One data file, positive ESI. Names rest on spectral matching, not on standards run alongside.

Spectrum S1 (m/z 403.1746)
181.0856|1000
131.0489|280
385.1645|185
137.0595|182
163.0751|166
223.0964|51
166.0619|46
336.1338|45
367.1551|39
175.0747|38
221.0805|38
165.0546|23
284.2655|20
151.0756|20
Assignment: Ion C22H27O7+, likely [M+H]+ of C22H26O7; structure open. Estimated probability 0.99. Retention time: 4.6 min.
Candidates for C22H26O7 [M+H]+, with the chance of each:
Hernanol, COc1cc(CC2COC(=O)C2Cc2cc(OC)c(OC)c(OC)c2)ccc1O, p=0.48
something else, p=0.52
Peak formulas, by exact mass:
385.1645 C22H25O6+
223.0964 C12H15O4+
181.0856 C10H13O3+
163.0751 C10H11O2+
137.0595 C8H9O2+
131.0489 C9H7O+

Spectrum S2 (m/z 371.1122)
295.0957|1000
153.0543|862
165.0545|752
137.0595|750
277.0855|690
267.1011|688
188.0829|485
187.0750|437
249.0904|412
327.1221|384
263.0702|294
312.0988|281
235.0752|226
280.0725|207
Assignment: Ion C20H19O7+, likely [M+H]+ of C20H18O7; structure open. Estimated probability 0.82. Retention time: 4.7 min.
Candidates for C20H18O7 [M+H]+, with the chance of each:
COC1=CC(C2c3cc(O)c(OC)cc3CC3C(=O)OCC32)=CC(=O)C1=O, p=0.21
COc1cc(C2OC3c4cc(O)c(OC)cc4C4OC(=O)C2C43)ccc1O, p=0.09
COC1=CC(C2c3cc(O)c(OC)cc3CC3COC(=O)C32)=CC(=O)C1=O (in silico), p=0.06
something else, p=0.64
Peak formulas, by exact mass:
327.1221 C19H19O5+
312.0988 C18H16O5+•
295.0957 C18H15O4+
280.0725 C17H12O4+•
277.0855 C18H13O3+
267.1011 C17H15O3+
263.0702 C17H11O3+
249.0904 C17H13O2+
235.0752 C16H11O2+
188.0829 C12H12O2+•
187.0750 C12H11O2+
165.0545 C9H9O3+
153.0543 C8H9O3+
137.0595 C8H9O2+

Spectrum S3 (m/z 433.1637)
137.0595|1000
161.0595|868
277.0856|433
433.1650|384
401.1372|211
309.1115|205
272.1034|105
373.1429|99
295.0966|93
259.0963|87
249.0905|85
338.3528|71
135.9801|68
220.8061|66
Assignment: Ion formula C26H25O6+; adduct and structure open. Estimated probability 0.97. Retention time: 4.8 min.
Peak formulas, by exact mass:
433.1650 precursor
401.1372 C25H21O5+
373.1429 C24H21O4+
309.1115 C19H17O4+
295.0966 C18H15O4+
277.0856 C18H13O3+
272.1034 C16H16O4+•
259.0963 C15H15O4+
249.0905 C17H13O2+
161.0595 C10H9O2+
137.0595 C8H9O2+

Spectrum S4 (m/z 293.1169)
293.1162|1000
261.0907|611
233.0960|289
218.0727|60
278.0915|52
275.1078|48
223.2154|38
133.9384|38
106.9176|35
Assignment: Ion C19H17O3+, likely [M+H]+ of C19H16O3; structure open. Estimated probability 0.92. Retention time: 4.9 min.
Peak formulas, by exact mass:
293.1162 precursor
261.0907 C18H13O2+
233.0960 C17H13O+

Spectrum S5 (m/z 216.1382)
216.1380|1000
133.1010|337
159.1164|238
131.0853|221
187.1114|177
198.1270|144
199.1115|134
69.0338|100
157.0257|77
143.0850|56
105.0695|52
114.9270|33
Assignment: Ion formula C14H18NO+; adduct and structure open. Estimated probability 0.99. Retention time: 5.4 min.
Peak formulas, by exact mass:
216.1380 precursor
199.1115 C14H15O+
198.1270 C14H16N+
187.1114 C13H15O+
159.1164 C12H15+
143.0850 C11H11+
133.1010 C10H13+
131.0853 C10H11+
105.0695 C8H9+
69.0338 C4H5O+

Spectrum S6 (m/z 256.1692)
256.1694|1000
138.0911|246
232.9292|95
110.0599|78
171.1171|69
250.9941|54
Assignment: Ion formula C17H22NO+; adduct and structure open. Estimated probability 0.98. Retention time: 5.4 min.
Peak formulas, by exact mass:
256.1694 precursor
171.1171 C13H15+
138.0911 C8H12NO+
110.0599 C6H8NO+

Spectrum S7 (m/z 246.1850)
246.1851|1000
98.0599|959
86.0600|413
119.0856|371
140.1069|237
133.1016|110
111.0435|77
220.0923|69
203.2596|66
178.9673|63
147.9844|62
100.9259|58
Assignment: Ion formula C16H24NO+; adduct and structure open. Estimated probability 0.99. Retention time: 5.5 min.
Peak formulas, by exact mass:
246.1851 precursor
140.1069 C8H14NO+
133.1016 C10H13+
119.0856 C9H11+
98.0599 C5H8NO+
86.0600 C4H8NO+

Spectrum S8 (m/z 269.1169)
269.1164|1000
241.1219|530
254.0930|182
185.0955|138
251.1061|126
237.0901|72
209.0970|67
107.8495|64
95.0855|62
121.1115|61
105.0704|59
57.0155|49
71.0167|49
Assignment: Ion formula C17H17O3+; adduct and structure open. Estimated probability 0.98. Retention time: 5.8 min.
Peak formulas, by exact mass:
269.1164 precursor
254.0930 C16H14O3+•
251.1061 C17H15O2+
241.1219 C16H17O2+
237.0901 C16H13O2+
185.0955 C13H13O+
105.0704 C8H9+
95.0855 C7H11+

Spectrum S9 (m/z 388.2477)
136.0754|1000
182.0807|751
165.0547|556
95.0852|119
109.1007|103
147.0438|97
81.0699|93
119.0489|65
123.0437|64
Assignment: Ion C23H34NO4+, likely [M+H]+ of C23H33NO4; structure open. Class: Carboxylic acids and derivatives. Estimated probability 0.95. Retention time: 6.2 min.
Peak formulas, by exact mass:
182.0807 C9H12NO3+
165.0547 C9H9O3+
147.0438 C9H7O2+
136.0754 C8H10NO+
123.0437 C7H7O2+
119.0489 C8H7O+
109.1007 C8H13+
95.0852 C7H11+
81.0699 C6H9+

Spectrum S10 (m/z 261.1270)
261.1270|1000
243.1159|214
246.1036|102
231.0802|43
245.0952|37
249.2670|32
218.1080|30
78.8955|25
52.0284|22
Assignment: Ion formula C19H17O+; adduct and structure open. Estimated probability 1.00. Retention time: 6.2 min.
Peak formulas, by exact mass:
261.1270 precursor
246.1036 C18H14O+•
245.0952 C18H13O+
243.1159 C19H15+
231.0802 C17H11O+
218.1080 C17H14+•

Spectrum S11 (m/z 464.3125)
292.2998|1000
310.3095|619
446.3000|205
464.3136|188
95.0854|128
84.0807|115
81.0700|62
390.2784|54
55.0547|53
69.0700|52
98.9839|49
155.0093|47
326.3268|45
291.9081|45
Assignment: [M+H]+ of C23H46NO6P. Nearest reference: LPE O-18:2; the fit is partial. Compound class: ether lysophosphatidylethanolamine. Retention time: 6.5 min.
Peak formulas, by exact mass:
464.3136 precursor
310.3095 C20H40NO+
292.2998 C20H38N+
155.0093 C3H8O5P+
98.9839 H4O4P+
95.0854 C7H11+
84.0807 C5H10N+
81.0700 C6H9+

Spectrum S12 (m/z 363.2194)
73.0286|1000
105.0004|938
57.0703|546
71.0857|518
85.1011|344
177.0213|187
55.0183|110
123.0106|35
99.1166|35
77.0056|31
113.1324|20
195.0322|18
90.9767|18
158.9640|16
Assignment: Tentative composition C18H35O5S+. Estimated probability 0.80. Retention time: 6.6 min.
Candidates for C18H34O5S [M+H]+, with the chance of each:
CCCCCCCCCCCCOC(=O)CCS(=O)CCC(=O)O (in silico), p=0.17
something else, p=0.83
Peak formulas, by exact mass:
177.0213 C6H9O4S+
105.0004 C3H5O2S+
85.1011 C6H13+
73.0286 C3H5O2+
71.0857 C5H11+
57.0703 C4H9+
55.0183 C3H3O+

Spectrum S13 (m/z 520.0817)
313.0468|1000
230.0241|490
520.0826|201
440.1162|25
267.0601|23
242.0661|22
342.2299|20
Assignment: No annotation. Retention time: 6.6 min.

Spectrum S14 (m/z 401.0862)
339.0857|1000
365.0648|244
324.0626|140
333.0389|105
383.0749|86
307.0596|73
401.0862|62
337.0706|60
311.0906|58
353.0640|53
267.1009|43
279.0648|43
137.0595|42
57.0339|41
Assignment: Ion formula C20H17O9+; adduct and structure open. Estimated probability 0.99. Retention time: 6.6 min.
Peak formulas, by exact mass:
401.0862 precursor
383.0749 C20H15O8+
365.0648 C20H13O7+
353.0640 C19H13O7+
339.0857 C19H15O6+
337.0706 C19H13O6+
324.0626 C18H12O6+•
311.0906 C18H15O5+
307.0596 C18H11O5+
279.0648 C17H11O4+
267.1009 C17H15O3+
137.0595 C8H9O2+
57.0339 C3H5O+

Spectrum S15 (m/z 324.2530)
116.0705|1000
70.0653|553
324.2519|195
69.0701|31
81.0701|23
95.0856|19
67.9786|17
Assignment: Ion C19H34NO3+, likely [M+H]+ of C19H33NO3; structure open. Class: Carboxylic acids and derivatives. Estimated probability 0.86. Retention time: 6.7 min.
Peak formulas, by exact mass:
324.2519 precursor
116.0705 C5H10NO2+
70.0653 C4H8N+

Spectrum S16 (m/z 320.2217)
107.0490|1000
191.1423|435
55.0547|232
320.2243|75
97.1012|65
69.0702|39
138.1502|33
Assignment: Ion formula C19H30NO3+; adduct and structure open. Estimated probability 0.97. Retention time: 6.8 min.
Peak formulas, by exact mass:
320.2243 precursor
191.1423 C13H19O+
107.0490 C7H7O+
97.1012 C7H13+
55.0547 C4H7+

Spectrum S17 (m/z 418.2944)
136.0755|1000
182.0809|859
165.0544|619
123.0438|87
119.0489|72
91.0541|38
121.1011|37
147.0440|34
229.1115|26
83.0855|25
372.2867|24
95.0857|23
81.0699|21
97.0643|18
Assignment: Ion C25H40NO4+, likely [M+H]+ of C25H39NO4; structure open. Class: Carboxylic acids and derivatives. Estimated probability 0.98. Retention time: 6.9 min.
Peak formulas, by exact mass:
182.0809 C9H12NO3+
165.0544 C9H9O3+
136.0755 C8H10NO+
123.0438 C7H7O2+
119.0489 C8H7O+

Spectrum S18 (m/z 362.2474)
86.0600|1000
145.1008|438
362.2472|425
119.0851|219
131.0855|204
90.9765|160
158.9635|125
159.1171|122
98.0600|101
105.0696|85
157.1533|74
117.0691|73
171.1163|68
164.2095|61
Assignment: Formula C25H31NO ([M+H]+), rings plus double bonds: 11. No structure assigned. Retention time: 7.1 min.
Peak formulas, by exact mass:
362.2472 precursor
171.1163 C13H15+
159.1171 C12H15+
145.1008 C11H13+
131.0855 C10H11+
119.0851 C9H11+
117.0691 C9H9+
105.0696 C8H9+
98.0600 C5H8NO+
86.0600 C4H8NO+

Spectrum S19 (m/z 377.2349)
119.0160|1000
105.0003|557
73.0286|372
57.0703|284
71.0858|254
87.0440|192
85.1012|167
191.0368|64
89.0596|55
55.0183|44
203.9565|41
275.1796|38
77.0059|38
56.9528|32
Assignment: Ion C19H37O5S+, likely [M+H]+ of C19H36O5S; structure open. Class: Carboxylic acids and derivatives. Estimated probability 0.89. Retention time: 7.2 min.
Peak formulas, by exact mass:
191.0368 C7H11O4S+
119.0160 C4H7O2S+
105.0003 C3H5O2S+
87.0440 C4H7O2+
85.1012 C6H13+
73.0286 C3H5O2+
71.0858 C5H11+
57.0703 C4H9+
55.0183 C3H3O+

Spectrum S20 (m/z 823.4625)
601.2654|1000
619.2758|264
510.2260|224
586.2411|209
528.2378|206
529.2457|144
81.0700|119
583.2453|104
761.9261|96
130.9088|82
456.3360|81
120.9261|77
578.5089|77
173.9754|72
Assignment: No confident match or formula. Retention time: 7.3 min.

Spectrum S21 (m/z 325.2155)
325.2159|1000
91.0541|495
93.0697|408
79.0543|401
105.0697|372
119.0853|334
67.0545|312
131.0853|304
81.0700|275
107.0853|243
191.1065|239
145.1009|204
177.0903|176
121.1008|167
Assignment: Ion formula C22H29O2+; adduct and structure open. Estimated probability 0.98. Retention time: 7.3 min.
Peak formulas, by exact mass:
325.2159 precursor
191.1065 C12H15O2+
177.0903 C11H13O2+
145.1009 C11H13+
131.0853 C10H11+
121.1008 C9H13+
119.0853 C9H11+
107.0853 C8H11+
105.0697 C8H9+
93.0697 C7H9+
91.0541 C7H7+
81.0700 C6H9+
79.0543 C6H7+
67.0545 C5H7+

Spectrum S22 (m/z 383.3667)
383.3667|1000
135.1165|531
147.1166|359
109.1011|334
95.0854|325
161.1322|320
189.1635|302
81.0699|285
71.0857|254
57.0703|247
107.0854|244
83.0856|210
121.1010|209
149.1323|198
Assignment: Ion formula C28H47+; adduct and structure open. Class: Steroids and steroid derivatives. Estimated probability 1.00. Retention time: 9.0 min.
Candidates, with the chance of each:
Campesterol, CC(C)C(C)CCC(C)C1CCC2C3CC=C4CC(O)CCC4(C)C3CCC12C as [M+H-H2O]+, p=0.26
6alpha-hydroxycampestanol, CC(C)C(C)CCC(C)C1CCC2C3CC(O)C4CC(O)CCC4(C)C3CCC12C as [M+H-2H2O]+, p=0.04
something else, p=0.70
Peak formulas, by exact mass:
383.3667 precursor
189.1635 C14H21+
161.1322 C12H17+
149.1323 C11H17+
147.1166 C11H15+
135.1165 C10H15+
121.1010 C9H13+
109.1011 C8H13+
107.0854 C8H11+
95.0854 C7H11+
83.0856 C6H11+
81.0699 C6H9+
71.0857 C5H11+
57.0703 C4H9+

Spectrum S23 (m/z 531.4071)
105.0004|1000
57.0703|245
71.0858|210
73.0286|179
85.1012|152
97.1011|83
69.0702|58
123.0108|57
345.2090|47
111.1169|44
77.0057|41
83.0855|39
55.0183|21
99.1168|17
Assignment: [M+H]+ of C30H58O5S; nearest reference CCCCCCCCCCCCOC(=O)CCSCCC(=O)OCCCCCCC(O)CCCCC, or a close isomer. Chain, branch and double-bond positions are not determined. (Organic acids and derivatives / Carboxylic acids and derivatives). Retention time: 9.8 min.
Peak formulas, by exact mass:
345.2090 C18H33O4S+
123.0108 C3H7O3S+
111.1169 C8H15+
105.0004 C3H5O2S+
99.1168 C7H15+
97.1011 C7H13+
85.1012 C6H13+
83.0855 C6H11+
77.0057 C2H5OS+
73.0286 C3H5O2+
71.0858 C5H11+

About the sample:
Source given for the study: environmental samples
MS platform: Q Exactive
Run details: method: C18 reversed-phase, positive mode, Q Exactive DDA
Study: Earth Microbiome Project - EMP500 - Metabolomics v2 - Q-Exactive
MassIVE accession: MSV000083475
